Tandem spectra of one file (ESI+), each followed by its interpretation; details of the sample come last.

{"spectrum": "S1", "pepmass": 207.0498, "precursorCharge": "1+", "mz": [55.018,59.049,69.034,71.013,71.049,73.028,73.065,83.013,87.044,97.028,99.044,111.008,115.039,116.963,125.023,142.050,143.034,188.055], "intensity": [21,8,15,17,9,9,30,79,16,34,46,32,55,10,100,12,14,12], "ion": ["C3H3O+ (C4H8O6 lost)","C3H7O+ (C4H4O6 lost)","C4H5O+ (C3H6O6 lost)","C3H3O2+ (C4H8O5 lost)","C4H7O+ (C3H4O6 lost)","C3H5O2+ (C4H6O5 lost)","C4H9O+ (C3H2O6 lost)","C4H3O2+ (C3H8O5 lost)","C4H7O2+ (C3H4O5 lost)","C5H5O2+ (C2H6O5 lost)","C5H7O2+ (C2H4O5 lost)","C5H3O3+ (C2H8O4 lost)","C5H7O3+ (C2H4O4 lost)","","C6H5O3+ (CH6O4 lost)","","C6H7O4+ (CH2O2 + H2O lost)",""]}
Annotation: Ion C7H11O7+, likely [M+H]+ of C7H10O7; structure open. Observed at 1.6 min.

{"spectrum": "S2", "pepmass": 169.0130, "precursorCharge": "1+", "mz": [89.059,93.070,95.013,107.085,109.028,109.101,117.877,119.130,122.023,123.007,123.116,128.950,133.101,141.018,141.055,150.055,151.113,169.013], "intensity": [7,8,5,9,6,4,6,7,4,100,5,5,5,40,7,6,3,17], "ion": ["","","C5H3O2+ (C2H2O3 lost)","","","","","","","","","","","C6H5O4+ (CO lost)","","","","precursor"]}
Annotation: The ion is C7H5O5+. Possibly formed in the source. Observed at 1.6 min.

{"spectrum": "S3", "pepmass": 103.0388, "precursorCharge": "1+", "mz": [56.965,57.034,58.065,59.049,60.044,60.081,61.040,74.060,74.096,84.044,84.959,85.028,86.060,103.039], "intensity": [11,31,23,7,20,4,5,8,38,6,12,100,5,37], "ion": ["","C3H5O+ (CH2O2 lost)","","C3H7O+ (CO2 lost)","","","","","","","","C4H5O2+ (H2O lost)","","precursor"]}
Annotation: Ion C4H7O3+, likely [M+H]+ of C4H6O3; structure open. Observed at 1.6 min.
Candidates for C4H6O3 [M+H]+, with the chance of each: Acetoacetic acid, CC(=O)CC(=O)O, p=0.29; T-HCA, O=C(O)C=CCO, p=0.08; other, p=0.63

{"spectrum": "S4", "pepmass": 264.0712, "precursorCharge": "1+", "mz": [103.039,108.044,110.060,111.044,122.024,130.050,136.039,138.055,142.050,154.050,158.045,167.034,168.029,182.044,200.055,210.040,218.066,228.049], "intensity": [4,4,3,3,10,3,19,67,3,16,22,9,100,81,48,4,9,35], "ion": ["","","","","C6H4NO2+ (C3H10O6 lost)","","C7H6NO2+ (C2H8O6 lost)","C7H8NO2+ (C2H6O6 lost)","","C7H8NO3+ (C2H6O5 lost)","C6H8NO4+ (C3H6O4 lost)","C8H7O4+ (CH7NO4 lost)","C7H6NO4+ (C2H8O4 lost)","C8H8NO4+ (CH6O4 lost)","C8H10NO5+ (CH2O2 + H2O lost)","C9H8NO5+ (3 H2O lost)","C8H12NO6+ (CH2O2 lost)","C9H10NO6+ (2 H2O lost)"]}
Annotation: Ion C9H14NO8+, likely [M+H]+ of C9H13NO8; structure open. Class: Carboxylic acids and derivatives. Observed at 1.7 min.

{"spectrum": "S5", "pepmass": 249.1840, "precursorCharge": "1+", "mz": [118.078,150.067,160.125,161.096,162.099,172.975,176.119,184.060,230.081,231.085], "intensity": [22,11,7,100,7,2,6,2,20,6], "ion": ["C9H10+•","C9H10O2+•","","C11H13O+ (C5H12O lost)","","","","","",""]}
Annotation: The ion is C16H25O2+. Possibly formed in the source. Observed at 1.7 min.

{"spectrum": "S6", "pepmass": 322.1128, "precursorCharge": "1+", "mz": [71.013,75.067,81.034,83.049,84.044,85.028,97.028,99.044,111.019,111.044,129.030,130.050,141.018,194.032,206.960,209.938,220.059,303.134], "intensity": [23,6,7,26,35,35,8,6,13,8,12,100,12,7,8,8,6,9], "ion": ["C3H3O2+","","C5H5O+","C5H7O+","C4H6NO+","C4H5O2+","C5H5O2+","C5H7O2+","","C6H7O2+","","C5H8NO3+ (C7H12O6 lost)","C6H5O4+ (C6H15NO5 lost)","","","","",""]}
Annotation: The ion is C12H20NO9+. Observed at 1.7 min.
Candidates for C12H19NO9 [M+H]+, with the chance of each: O=C(O)CCC(NC(=O)C1(O)CC(O)C(O)C(O)C1)C(=O)O, p=0.14; O=C(O)C1CCC(=O)N1CC1(O)OC(CO)C(O)C(O)C1O, p=0.06; NC(CCC(=O)OC1CC(O)(C(=O)O)CC(O)C1O)C(=O)O (in silico), p=0.04; other, p=0.76

{"spectrum": "S7", "pepmass": 169.0130, "precursorCharge": "1+", "mz": [81.070,89.060,93.070,95.012,107.086,109.029,109.101,123.008,123.117,124.011,124.076,128.951,133.101,141.018,141.054,150.055,169.013], "intensity": [3,5,5,10,8,6,4,100,4,5,5,5,4,45,8,7,18], "ion": ["","","","C5H3O2+ (C2H2O3 lost)","","","","","","","","","","C6H5O4+ (CO lost)","","","precursor"]}
Annotation: The ion is C7H5O5+. This ion alone may not settle the call. Observed at 1.8 min.

{"spectrum": "S8", "pepmass": 274.0918, "precursorCharge": "1+", "mz": [81.033,83.049,84.044,97.028,109.028,110.071,114.055,130.050,142.050,154.049,156.076,164.070,188.070,192.065,210.076,226.071,238.071,256.081], "intensity": [4,6,23,77,12,15,16,100,6,5,6,5,5,37,5,15,60,11], "ion": ["","C5H7O+ (C6H9NO6 lost)","C4H6NO+ (C7H10O6 lost)","C5H5O2+ (C6H11NO5 lost)","C6H5O2+ (C5H11NO5 lost)","","C5H8NO2+ (C6H8O5 lost)","C5H8NO3+ (C6H8O4 lost)","C6H8NO3+ (C5H8O4 lost)","C7H8NO3+ (C4H8O4 lost)","","C9H10NO2+ (C2H6O5 lost)","","C10H10NO3+ (CH6O4 lost)","C10H12NO4+ (CH2O2 + H2O lost)","C10H12NO5+ (CH4O2 lost)","C11H12NO5+ (2 H2O lost)","C11H14NO6+ (H2O lost)"]}
Annotation: The ion is C11H16NO7+. Class: Carboxylic acids and derivatives. Observed at 1.8 min.
Candidates for C11H17NO8 [M+H-H2O]+, with the chance of each: N-Fructosyl pyroglutamate, O=C(O)C1CCC(=O)N1CC1(O)OC(CO)C(O)C1O, p=0.12; O=C(O)C1CCC(=O)N1CC1(O)OCC(O)C(O)C1O, p=0.07; O=C(CN1C(=O)CCC1C(=O)O)C(O)C(O)C(O)CO, p=0.04; other, p=0.77

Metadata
The study covers: Bacteria, Fungi
MS platform: Q Exactive Plus
Study design: Thirty wood species were naturally inoculated, wetted and held at high humidity to study how wood extractive chemistry relates to microbial growth. Wood shavings and surface swab extracts were profiled by reverse phase LC-MS/MS.
Sample: extract: 50% methanol soak; material: wood shavings extract; method: reverse phase LC-MS/MS, Q Exactive Plus
Project: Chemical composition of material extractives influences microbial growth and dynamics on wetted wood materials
